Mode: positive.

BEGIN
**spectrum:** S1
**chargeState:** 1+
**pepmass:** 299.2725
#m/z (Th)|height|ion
299.2725|100|C22H35+ (precursor)
105.0695|27|C8H9+ loss of C14H26
119.0851|25|C9H11+ loss of C13H24
133.1008|22|C10H13+ loss of C12H22
95.0853|19|C7H11+
109.1008|15|C8H13+ loss of C14H22
147.1162|15|C11H15+ loss of C11H20
81.0699|15|C6H9+
145.1006|15|C11H13+ loss of C11H22
107.0852|14|C8H11+ loss of C14H24
121.1007|14|C9H13+ loss of C13H22
159.1160|12|C12H15+ loss of C10H20
93.0692|12|C7H9+
91.0537|11|C7H7+
131.0847|10|C10H11+ loss of C12H24
161.1316|10|C12H17+ loss of C10H18
135.1163|10|C10H15+ loss of C12H20
173.1317|10|C13H17+ loss of C9H18
203.1791|9|C15H23+ loss of C7H12
149.1314|8|C11H17+ loss of C11H18
189.1626|8|C14H21+ loss of C8H14
175.1466|7|C13H19+ loss of C9H16
123.1159|7|C9H15+ loss of C13H20
79.0538|7|C6H7+
217.1945|6|C16H25+ loss of C6H10
201.1631|6|C15H21+ loss of C7H14
187.1479|5|C14H19+ loss of C8H16
163.1474|5|C12H19+ loss of C10H16
END
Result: Best ion formula, uncertain: C22H35+. Estimated probability 0.70. RT = 12.5 min

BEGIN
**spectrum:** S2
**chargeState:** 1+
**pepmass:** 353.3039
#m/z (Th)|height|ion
95.0853|100|C7H11+
109.1006|73|C8H13+
333.2774|54|
231.2098|51|
81.0698|50|C6H9+
315.2672|50|
93.0693|45|C7H9+
135.1162|42|C10H15+
317.2822|39|C22H37O+ loss of 2 H2O
107.0848|39|C8H11+
121.1007|36|C9H13+
149.1314|36|C11H17+
123.1160|34|C9H15+
105.0693|30|C8H9+
247.2408|30|C18H31+ loss of C4H10O3
133.1004|29|C10H13+
249.2201|28|C17H29O+ loss of C5H12O2
89.0594|27|
119.0850|26|C9H11+
147.1161|25|C11H15+
137.1316|24|C10H17+
189.1627|23|C14H21+ loss of C8H20O3
175.1471|20|C13H19+ loss of C9H22O3
91.0538|20|C7H7+
191.1793|20|C14H23+ loss of C8H18O3
79.0540|19|C6H7+
163.1474|18|C12H19+ loss of C10H22O3
161.1316|18|C12H17+ loss of C10H24O3
END
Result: Ion C22H41O3+; neutral C22H40O3, RDBE 3; structure open. RT = 12.5 min

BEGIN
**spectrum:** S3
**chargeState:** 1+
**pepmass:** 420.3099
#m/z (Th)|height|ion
116.0701|100|C5H10NO2+
388.2836|47|C24H38NO3+ loss of CH4O
334.2369|28|C20H32NO3+ loss of C5H10O
273.2205|26|C19H29O+ loss of C6H13NO3
420.3106|16|C25H42NO4+ (precursor)
70.0651|13|C4H8N+
175.1478|13|C13H19+
389.2877|12|
105.0694|12|C8H9+
133.1004|9|C10H13+
119.0851|8|C9H11+
161.1317|7|C12H17+
107.0853|7|C8H11+
91.0539|7|C7H7+
117.0717|7|
121.1005|7|C9H13+
255.2101|6|C19H27+ loss of C6H15NO4
95.0853|6|C7H11+
335.2393|6|
135.1158|5|C10H15+
147.1159|5|C11H15+
79.0545|5|C6H7+
109.1004|5|C8H13+
81.0698|5|C6H9+
93.0693|5|C7H9+
87.0799|4|C5H11O+
274.2244|4|
217.1950|4|
END
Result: Likely formula C25H41NO4 ([M+H]+, ion C25H42NO4+). Estimated probability 0.92. RT = 12.4 min

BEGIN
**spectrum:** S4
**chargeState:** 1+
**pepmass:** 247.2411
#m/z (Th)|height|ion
95.0852|100|C7H11+ loss of C11H20
247.2410|96|C18H31+ (precursor)
109.1006|71|C8H13+ loss of C10H18
81.0696|61|C6H9+ loss of C12H22
123.1161|37|C9H15+ loss of C9H16
135.1162|32|C10H15+ loss of C8H16
93.0695|29|C7H9+ loss of C11H22
149.1317|28|C11H17+ loss of C7H14
121.1005|27|C9H13+ loss of C9H18
137.1316|27|C10H17+ loss of C8H14
151.1472|26|C11H19+ loss of C7H12
67.0542|18|C5H7+ loss of C13H24
107.0851|18|C8H11+ loss of C10H20
231.2098|17|C17H27+ loss of CH4
191.1787|16|C14H23+ loss of C4H8
79.0537|15|C6H7+ loss of C12H24
163.1473|14|C12H19+ loss of C6H12
165.1629|11|C12H21+ loss of C6H10
91.0539|11|C7H7+ loss of C11H24
97.1009|7|C7H13+ loss of C11H18
177.1627|7|C13H21+ loss of C5H10
96.0887|7|
83.0853|6|C6H11+ loss of C12H20
147.1159|6|C11H15+ loss of C7H16
105.0694|6|C8H9+ loss of C10H22
175.1479|5|C13H19+ loss of C5H12
161.1315|5|C12H17+ loss of C6H14
69.0696|5|C5H9+ loss of C13H22
END
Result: Ion formula C18H31+; adduct and structure open. Estimated probability 1.00. Co-elutes with S2, which gives this ion as a fragment: possibly formed in the source. RT = 12.5 min

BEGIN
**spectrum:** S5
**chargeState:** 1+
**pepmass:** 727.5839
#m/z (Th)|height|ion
375.2859|100|C22H40NaO3+
376.2894|24|
373.2704|13|C22H38NaO3+
374.2737|3|
END
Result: Ion formula C44H80NaO6+; adduct and structure open. This ion alone may not settle the call. Estimated probability 0.95. RT = 12.5 min

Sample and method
Organism: Discodermia (sponge)
Run details: setting: Solomon Islands; material: frozen sponge tissue; extract: dichloromethane-methanol (1:1); method: C18 reversed phase, positive ESI, Bruker ImpactII Qq-TOF
Title: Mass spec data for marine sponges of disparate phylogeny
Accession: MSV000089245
